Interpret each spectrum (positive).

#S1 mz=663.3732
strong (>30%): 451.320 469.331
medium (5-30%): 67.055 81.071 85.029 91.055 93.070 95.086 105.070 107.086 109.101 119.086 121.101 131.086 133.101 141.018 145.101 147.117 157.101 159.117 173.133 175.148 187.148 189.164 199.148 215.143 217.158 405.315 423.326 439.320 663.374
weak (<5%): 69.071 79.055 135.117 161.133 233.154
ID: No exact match. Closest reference: Monoglucuronylglycyrrhetinic acid, CC1(C(=O)O)CCC2(C)CCC3(C)C(=CC(=O)C4C5(C)CCC(OC6OC(C(=O)O)C(O)C(O)C6O)C(C)(C)C5CCC43C)C2C1 ([M+H]+ 647.3790), shifted by +15.9949 (+O). (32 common, 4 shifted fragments) That gives C36H54O11 ([M+H]+). Suggests an extra oxygen (hydroxylated or oxidized form). The formula is firmer than the structure. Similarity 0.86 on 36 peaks. Energy setting: 27.5.
Assigned peaks: 67.055 C5H7+ | 69.071 C5H9+ | 79.055 C6H7+ | 81.071 C6H9+ | 85.029 C4H5O2+ | 93.070 C7H9+ | 95.086 C7H11+ | 105.070 C8H9+ | 107.086 C8H11+ | 109.101 C8H13+ | 119.086 C9H11+ | 121.101 C9H13+ | 131.086 C10H11+ | 133.101 C10H13+ | 135.117 C10H15+ | 145.101 C11H13+ | 147.117 C11H15+ | 157.101 C12H13+ | 159.117 C12H15+ | 161.133 C12H17+ | 173.133 C13H17+ | 175.148 C13H19+ | 187.148 C14H19+ | 189.164 C14H21+ | 199.148 C15H19+ | 215.143 C15H19O+ | 217.158 C15H21O+ | 233.154 C15H21O2+ | 423.326 C29H43O2+ | 451.320 C30H43O3+ | 469.331 C30H45O4+ | 663.374 precursor

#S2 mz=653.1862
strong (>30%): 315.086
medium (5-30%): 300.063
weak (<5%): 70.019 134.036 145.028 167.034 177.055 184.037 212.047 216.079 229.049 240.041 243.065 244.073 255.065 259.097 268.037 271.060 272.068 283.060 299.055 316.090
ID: Ion formula C33H33O14+; adduct and structure open. Likely class: Isoflavonoids. Energy setting: 27.5.
Assigned peaks: 167.034 C8H7O4+ | 283.060 C16H11O5+ | 300.063 C16H12O6+• | 315.086 C17H15O6+

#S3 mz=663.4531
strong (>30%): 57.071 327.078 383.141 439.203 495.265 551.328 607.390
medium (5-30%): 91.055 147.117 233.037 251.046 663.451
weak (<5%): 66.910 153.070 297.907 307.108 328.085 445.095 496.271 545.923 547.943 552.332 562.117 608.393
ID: Unknown. Energy setting: 27.5.

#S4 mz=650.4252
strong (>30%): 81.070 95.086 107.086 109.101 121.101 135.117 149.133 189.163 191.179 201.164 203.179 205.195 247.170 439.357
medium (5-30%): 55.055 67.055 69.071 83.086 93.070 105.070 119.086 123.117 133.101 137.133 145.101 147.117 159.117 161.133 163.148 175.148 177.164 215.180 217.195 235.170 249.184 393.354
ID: Likely formula C36H56O9 ([M+NH4]+, ion C36H60NO9+). Energy setting: 27.5.
Assigned peaks: 55.055 C4H7+ | 67.055 C5H7+ | 69.071 C5H9+ | 81.070 C6H9+ | 83.086 C6H11+ | 93.070 C7H9+ | 95.086 C7H11+ | 105.070 C8H9+ | 107.086 C8H11+ | 109.101 C8H13+ | 119.086 C9H11+ | 121.101 C9H13+ | 123.117 C9H15+ | 133.101 C10H13+ | 135.117 C10H15+ | 137.133 C10H17+ | 145.101 C11H13+ | 147.117 C11H15+ | 149.133 C11H17+ | 159.117 C12H15+ | 161.133 C12H17+ | 163.148 C12H19+ | 175.148 C13H19+ | 177.164 C13H21+ | 189.163 C14H21+ | 191.179 C14H23+ | 201.164 C15H21+ | 203.179 C15H23+ | 205.195 C15H25+ | 215.180 C16H23+ | 217.195 C16H25+ | 235.170 C15H23O2+ | 247.170 C16H23O2+ | 249.184 C16H25O2+ | 439.357 C30H47O2+

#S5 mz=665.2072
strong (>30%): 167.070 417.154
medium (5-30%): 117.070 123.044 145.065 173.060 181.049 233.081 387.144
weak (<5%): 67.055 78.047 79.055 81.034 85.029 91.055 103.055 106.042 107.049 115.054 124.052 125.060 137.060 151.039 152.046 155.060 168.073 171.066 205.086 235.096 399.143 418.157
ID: Likely formula C31H36O16 ([M+H]+, ion C31H37O16+). Likely class: Lignan glycosides. Energy setting: 27.5.
Assigned peaks: 107.049 C7H7O+ | 117.070 C9H9+ | 123.044 C7H7O2+ | 145.065 C10H9O+ | 167.070 C9H11O3+ | 173.060 C11H9O2+ | 181.049 C9H9O4+ | 233.081 C13H13O4+ | 387.144 C21H23O7+ | 417.154 C22H25O8+

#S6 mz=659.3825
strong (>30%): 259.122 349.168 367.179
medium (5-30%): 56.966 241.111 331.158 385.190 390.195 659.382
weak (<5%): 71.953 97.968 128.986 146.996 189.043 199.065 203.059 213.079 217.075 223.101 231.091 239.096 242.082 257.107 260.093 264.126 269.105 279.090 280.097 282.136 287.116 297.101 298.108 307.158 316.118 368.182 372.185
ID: Not annotated. Energy setting: 27.5.

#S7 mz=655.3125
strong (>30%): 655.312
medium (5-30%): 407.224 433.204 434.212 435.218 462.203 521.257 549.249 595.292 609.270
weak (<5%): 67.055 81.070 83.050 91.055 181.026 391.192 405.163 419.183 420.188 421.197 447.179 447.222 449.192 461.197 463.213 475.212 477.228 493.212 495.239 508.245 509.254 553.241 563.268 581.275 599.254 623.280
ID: Likely formula C37H42N4O7 ([M+H]+, ion C37H43N4O7+). Likely class: Tetrapyrroles and derivatives. Energy setting: 27.5.
Assigned peaks: 67.055 C5H7+ | 81.070 C6H9+ | 83.050 C5H7O+ | 91.055 C7H7+ | 419.183 C21H27N2O7+ | 421.197 C21H29N2O7+ | 433.204 C30H27NO2+• | 434.212 C30H28NO2+ | 449.192 C34H25O+ | 462.203 C26H28N3O5+ | 493.212 C31H29N2O4+ | 508.245 C28H34N3O6+ | 549.249 C33H33N4O4+ | 563.268 C36H37NO5+• | 581.275 C34H37N4O5+ loss of C3H6O2 | 595.292 C35H39N4O5+ loss of C2H4O2 | 609.270 C35H37N4O6+ loss of C2H6O | 655.312 precursor

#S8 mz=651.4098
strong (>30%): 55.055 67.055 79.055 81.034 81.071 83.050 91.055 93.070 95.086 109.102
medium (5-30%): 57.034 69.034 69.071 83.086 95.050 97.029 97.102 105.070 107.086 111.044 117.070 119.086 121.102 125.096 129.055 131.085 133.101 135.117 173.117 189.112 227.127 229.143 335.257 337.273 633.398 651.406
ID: Ion formula C36H59O10+; adduct and structure open. Energy setting: 27.5.
Assigned peaks: 55.055 C4H7+ | 57.034 C3H5O+ | 67.055 C5H7+ | 69.034 C4H5O+ | 69.071 C5H9+ | 79.055 C6H7+ | 81.034 C5H5O+ | 81.071 C6H9+ | 83.050 C5H7O+ | 83.086 C6H11+ | 91.055 C7H7+ | 93.070 C7H9+ | 95.050 C6H7O+ | 95.086 C7H11+ | 97.029 C5H5O2+ | 97.102 C7H13+ | 105.070 C8H9+ | 107.086 C8H11+ | 109.102 C8H13+ | 111.044 C6H7O2+ | 117.070 C9H9+ | 119.086 C9H11+ | 121.102 C9H13+ | 125.096 C8H13O+ | 129.055 C6H9O3+ | 131.085 C10H11+ | 133.101 C10H13+ | 135.117 C10H15+ | 173.117 C9H17O3+ | 189.112 C9H17O4+ | 227.127 C12H19O4+ | 229.143 C12H21O4+ | 335.257 C21H35O3+ | 633.398 C36H57O9+ loss of H2O | 651.406 precursor

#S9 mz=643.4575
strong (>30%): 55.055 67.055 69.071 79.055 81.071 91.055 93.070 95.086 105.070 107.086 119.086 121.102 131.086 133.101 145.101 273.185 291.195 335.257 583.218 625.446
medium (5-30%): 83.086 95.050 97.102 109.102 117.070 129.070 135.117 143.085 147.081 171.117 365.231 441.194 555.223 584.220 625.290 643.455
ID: Ion formula C39H63O7+; adduct and structure open. Energy setting: 27.5.
Assigned peaks: 55.055 C4H7+ | 67.055 C5H7+ | 69.071 C5H9+ | 79.055 C6H7+ | 81.071 C6H9+ | 83.086 C6H11+ | 91.055 C7H7+ | 93.070 C7H9+ | 95.050 C6H7O+ | 95.086 C7H11+ | 97.102 C7H13+ | 105.070 C8H9+ | 107.086 C8H11+ | 109.102 C8H13+ | 117.070 C9H9+ | 119.086 C9H11+ | 121.102 C9H13+ | 129.070 C10H9+ | 131.086 C10H11+ | 133.101 C10H13+ | 135.117 C10H15+ | 143.085 C11H11+ | 145.101 C11H13+ | 147.081 C10H11O+ | 171.117 C13H15+ | 273.185 C18H25O2+ | 291.195 C18H27O3+ | 335.257 C21H35O3+ | 365.231 C21H33O5+ | 625.446 C39H61O6+ loss of H2O | 643.455 precursor

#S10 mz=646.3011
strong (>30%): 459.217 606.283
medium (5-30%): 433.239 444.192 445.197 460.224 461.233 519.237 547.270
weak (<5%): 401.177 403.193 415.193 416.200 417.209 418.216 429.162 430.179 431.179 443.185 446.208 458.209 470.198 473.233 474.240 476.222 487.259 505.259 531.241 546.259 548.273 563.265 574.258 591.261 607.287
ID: No annotation. Energy setting: 27.5.

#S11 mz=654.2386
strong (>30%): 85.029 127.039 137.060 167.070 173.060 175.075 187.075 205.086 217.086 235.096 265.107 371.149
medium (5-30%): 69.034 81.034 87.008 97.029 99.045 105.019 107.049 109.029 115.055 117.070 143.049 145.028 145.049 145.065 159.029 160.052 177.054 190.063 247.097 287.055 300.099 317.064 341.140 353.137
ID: Likely formula C30H36O15 ([M+NH4]+, ion C30H40NO15+). Energy setting: 27.5.
Assigned peaks: 69.034 C4H5O+ | 81.034 C5H5O+ | 85.029 C4H5O2+ | 87.008 C3H3O3+ | 97.029 C5H5O2+ | 99.045 C5H7O2+ | 105.019 C3H5O4+ | 107.049 C7H7O+ | 109.029 C6H5O2+ | 115.055 C9H7+ | 117.070 C9H9+ | 127.039 C6H7O3+ | 137.060 C8H9O2+ | 143.049 C10H7O+ | 145.028 C9H5O2+ | 145.049 C6H9O4+ | 145.065 C10H9O+ | 159.029 C6H7O5+ | 160.052 C10H8O2+• | 167.070 C9H11O3+ | 173.060 C11H9O2+ | 175.075 C11H11O2+ | 177.054 C10H9O3+ | 187.075 C12H11O2+ | 190.063 C11H10O3+• | 205.086 C12H13O3+ | 217.086 C13H13O3+ | 235.096 C13H15O4+ | 247.097 C14H15O4+ | 265.107 C14H17O5+ | 287.055 C15H11O6+ | 300.099 C17H16O5+• | 341.140 C20H21O5+ | 353.137 C21H21O5+ | 371.149 C21H23O6+

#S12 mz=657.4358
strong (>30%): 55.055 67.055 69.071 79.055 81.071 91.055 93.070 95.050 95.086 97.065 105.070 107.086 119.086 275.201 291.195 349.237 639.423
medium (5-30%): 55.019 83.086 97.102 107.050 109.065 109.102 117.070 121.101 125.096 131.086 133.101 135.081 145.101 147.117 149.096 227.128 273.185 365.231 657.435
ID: Ion formula C39H61O8+; adduct and structure open. Energy setting: 27.5.
Assigned peaks: 55.019 C3H3O+ | 55.055 C4H7+ | 67.055 C5H7+ | 69.071 C5H9+ | 79.055 C6H7+ | 81.071 C6H9+ | 83.086 C6H11+ | 91.055 C7H7+ | 93.070 C7H9+ | 95.050 C6H7O+ | 95.086 C7H11+ | 97.065 C6H9O+ | 97.102 C7H13+ | 105.070 C8H9+ | 107.050 C7H7O+ | 107.086 C8H11+ | 109.065 C7H9O+ | 109.102 C8H13+ | 117.070 C9H9+ | 119.086 C9H11+ | 121.101 C9H13+ | 125.096 C8H13O+ | 131.086 C10H11+ | 133.101 C10H13+ | 135.081 C9H11O+ | 145.101 C11H13+ | 147.117 C11H15+ | 149.096 C10H13O+ | 227.128 C12H19O4+ | 273.185 C18H25O2+ | 275.201 C18H27O2+ | 291.195 C18H27O3+ | 349.237 C21H33O4+ | 365.231 C21H33O5+ | 657.435 precursor

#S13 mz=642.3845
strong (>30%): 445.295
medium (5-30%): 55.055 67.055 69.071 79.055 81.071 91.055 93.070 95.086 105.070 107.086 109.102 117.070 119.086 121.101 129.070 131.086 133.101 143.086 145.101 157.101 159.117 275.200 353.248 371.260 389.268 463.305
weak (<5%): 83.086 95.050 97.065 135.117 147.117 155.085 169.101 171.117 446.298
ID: Likely formula C33H52O11 ([M+NH4]+, ion C33H56NO11+). Energy setting: 27.5.
Assigned peaks: 55.055 C4H7+ | 67.055 C5H7+ | 69.071 C5H9+ | 79.055 C6H7+ | 81.071 C6H9+ | 91.055 C7H7+ | 93.070 C7H9+ | 95.050 C6H7O+ | 95.086 C7H11+ | 105.070 C8H9+ | 107.086 C8H11+ | 109.102 C8H13+ | 117.070 C9H9+ | 119.086 C9H11+ | 121.101 C9H13+ | 129.070 C10H9+ | 131.086 C10H11+ | 133.101 C10H13+ | 143.086 C11H11+ | 145.101 C11H13+ | 147.117 C11H15+ | 155.085 C12H11+ | 157.101 C12H13+ | 159.117 C12H15+ | 275.200 C18H27O2+ | 353.248 C24H33O2+ | 389.268 C24H37O4+ | 445.295 C27H41O5+ | 463.305 C27H43O6+

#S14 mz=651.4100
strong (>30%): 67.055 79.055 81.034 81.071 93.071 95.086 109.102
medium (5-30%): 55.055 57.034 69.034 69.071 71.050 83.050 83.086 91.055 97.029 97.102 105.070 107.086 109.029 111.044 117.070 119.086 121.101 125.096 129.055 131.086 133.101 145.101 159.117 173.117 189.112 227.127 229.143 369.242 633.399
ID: Ion formula C36H59O10+; adduct and structure open. Energy setting: 27.5.
Assigned peaks: 55.055 C4H7+ | 57.034 C3H5O+ | 67.055 C5H7+ | 69.034 C4H5O+ | 69.071 C5H9+ | 71.050 C4H7O+ | 79.055 C6H7+ | 81.034 C5H5O+ | 81.071 C6H9+ | 83.050 C5H7O+ | 83.086 C6H11+ | 91.055 C7H7+ | 93.071 C7H9+ | 95.086 C7H11+ | 97.029 C5H5O2+ | 97.102 C7H13+ | 105.070 C8H9+ | 107.086 C8H11+ | 109.029 C6H5O2+ | 109.102 C8H13+ | 111.044 C6H7O2+ | 117.070 C9H9+ | 119.086 C9H11+ | 121.101 C9H13+ | 125.096 C8H13O+ | 129.055 C6H9O3+ | 131.086 C10H11+ | 133.101 C10H13+ | 145.101 C11H13+ | 159.117 C12H15+ | 173.117 C9H17O3+ | 189.112 C9H17O4+ | 227.127 C12H19O4+ | 229.143 C12H21O4+ | 369.242 C24H33O3+ | 633.399 C36H57O9+ loss of H2O

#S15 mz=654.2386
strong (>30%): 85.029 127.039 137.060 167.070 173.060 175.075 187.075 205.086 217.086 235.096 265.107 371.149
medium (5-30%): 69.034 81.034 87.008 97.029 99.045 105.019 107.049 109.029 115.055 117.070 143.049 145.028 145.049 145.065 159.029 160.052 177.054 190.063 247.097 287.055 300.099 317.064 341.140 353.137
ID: Likely formula C30H36O15 ([M+NH4]+, ion C30H40NO15+). Likely class: Lignan glycosides. Energy setting: 27.5.
Assigned peaks: 69.034 C4H5O+ | 81.034 C5H5O+ | 85.029 C4H5O2+ | 87.008 C3H3O3+ | 97.029 C5H5O2+ | 99.045 C5H7O2+ | 105.019 C3H5O4+ | 107.049 C7H7O+ | 109.029 C6H5O2+ | 115.055 C9H7+ | 117.070 C9H9+ | 127.039 C6H7O3+ | 137.060 C8H9O2+ | 143.049 C10H7O+ | 145.028 C9H5O2+ | 145.049 C6H9O4+ | 145.065 C10H9O+ | 159.029 C6H7O5+ | 160.052 C10H8O2+• | 167.070 C9H11O3+ | 173.060 C11H9O2+ | 175.075 C11H11O2+ | 177.054 C10H9O3+ | 187.075 C12H11O2+ | 190.063 C11H10O3+• | 205.086 C12H13O3+ | 217.086 C13H13O3+ | 235.096 C13H15O4+ | 247.097 C14H15O4+ | 265.107 C14H17O5+ | 287.055 C15H11O6+ | 300.099 C17H16O5+• | 341.140 C20H21O5+ | 353.137 C21H21O5+ | 371.149 C21H23O6+

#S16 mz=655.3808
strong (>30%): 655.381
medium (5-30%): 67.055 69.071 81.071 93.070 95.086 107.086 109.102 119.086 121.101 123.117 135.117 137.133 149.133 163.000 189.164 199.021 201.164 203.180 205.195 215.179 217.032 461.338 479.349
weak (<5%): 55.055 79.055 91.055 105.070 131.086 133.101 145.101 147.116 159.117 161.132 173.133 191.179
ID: Calenduloside E, CC1(C)CCC2(C(=O)O)CCC3(C)C(=CCC4C5(C)CCC(OC6OC(C(=O)O)C(O)C(O)C6O)C(C)(C)C5CCC43C)C2C1 or a close isomer (C36H56O9, [M+Na]+). Energy setting: 27.5.
Assigned peaks: 55.055 C4H7+ | 67.055 C5H7+ | 69.071 C5H9+ | 79.055 C6H7+ | 81.071 C6H9+ | 91.055 C7H7+ | 93.070 C7H9+ | 95.086 C7H11+ | 105.070 C8H9+ | 107.086 C8H11+ | 109.102 C8H13+ | 119.086 C9H11+ | 121.101 C9H13+ | 123.117 C9H15+ | 131.086 C10H11+ | 133.101 C10H13+ | 135.117 C10H15+ | 137.133 C10H17+ | 145.101 C11H13+ | 147.116 C11H15+ | 149.133 C11H17+ | 159.117 C12H15+ | 161.132 C12H17+ | 163.000 C6H4NaO4+ | 173.133 C13H17+ | 189.164 C14H21+ | 191.179 C14H23+ | 199.021 C6H8NaO6+ | 201.164 C15H21+ | 203.180 C15H23+ | 205.195 C15H25+ | 215.179 C16H23+ | 217.032 C6H10NaO7+ | 479.349 C30H48NaO3+ | 655.381 precursor
Structure candidates for C36H56O9 [M+Na]+, most likely first: Calenduloside E, CC1(C)CCC2(C(=O)O)CCC3(C)C(=CCC4C5(C)CCC(OC6OC(C(=O)O)C(O)C(O)C6O)C(C)(C)C5CCC43C)C2C1 0.46 | Cloversaponin I, CC1(C)CC(=O)C2(C)CCC3(C)C(=CCC4C5(C)CCC(OC6OC(C(=O)O)C(O)C(O)C6O)C(C)(CO)C5CCC43C)C2C1 0.03 | CC1CCC2(C(=O)O)CCC3(C)C4=CCC5C(C)(C)C(OC6OC(C(=O)O)C(O)C(O)C6O)CCC5(C)C4CCC3(C)C2C1C 0.03 | other 0.48

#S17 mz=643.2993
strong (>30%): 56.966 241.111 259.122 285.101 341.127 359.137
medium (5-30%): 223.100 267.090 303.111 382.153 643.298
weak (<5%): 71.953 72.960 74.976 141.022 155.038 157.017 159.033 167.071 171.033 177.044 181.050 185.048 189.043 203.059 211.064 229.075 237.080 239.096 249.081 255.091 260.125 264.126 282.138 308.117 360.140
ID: Unknown. Energy setting: 27.5.

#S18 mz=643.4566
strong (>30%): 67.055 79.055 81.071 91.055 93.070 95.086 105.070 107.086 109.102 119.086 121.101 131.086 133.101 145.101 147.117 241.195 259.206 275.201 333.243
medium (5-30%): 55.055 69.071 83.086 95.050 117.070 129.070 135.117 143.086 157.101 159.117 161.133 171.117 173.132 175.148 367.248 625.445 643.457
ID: Ion formula C39H63O7+; adduct and structure open. Energy setting: 27.5.
Assigned peaks: 55.055 C4H7+ | 67.055 C5H7+ | 69.071 C5H9+ | 79.055 C6H7+ | 81.071 C6H9+ | 83.086 C6H11+ | 91.055 C7H7+ | 93.070 C7H9+ | 95.050 C6H7O+ | 95.086 C7H11+ | 105.070 C8H9+ | 107.086 C8H11+ | 109.102 C8H13+ | 117.070 C9H9+ | 119.086 C9H11+ | 121.101 C9H13+ | 129.070 C10H9+ | 131.086 C10H11+ | 133.101 C10H13+ | 135.117 C10H15+ | 143.086 C11H11+ | 145.101 C11H13+ | 147.117 C11H15+ | 157.101 C12H13+ | 159.117 C12H15+ | 161.133 C12H17+ | 171.117 C13H15+ | 173.132 C13H17+ | 175.148 C13H19+ | 241.195 C18H25+ | 259.206 C18H27O+ | 275.201 C18H27O2+ | 333.243 C21H33O3+ | 367.248 C21H35O5+ | 625.445 C39H61O6+ loss of H2O | 643.457 precursor

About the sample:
Study organism: Sesbania cannabina
MS platform: Q Exactive
Title: Reference metabolome of Sesbania cannabina, several tissues, redundant spectra removed
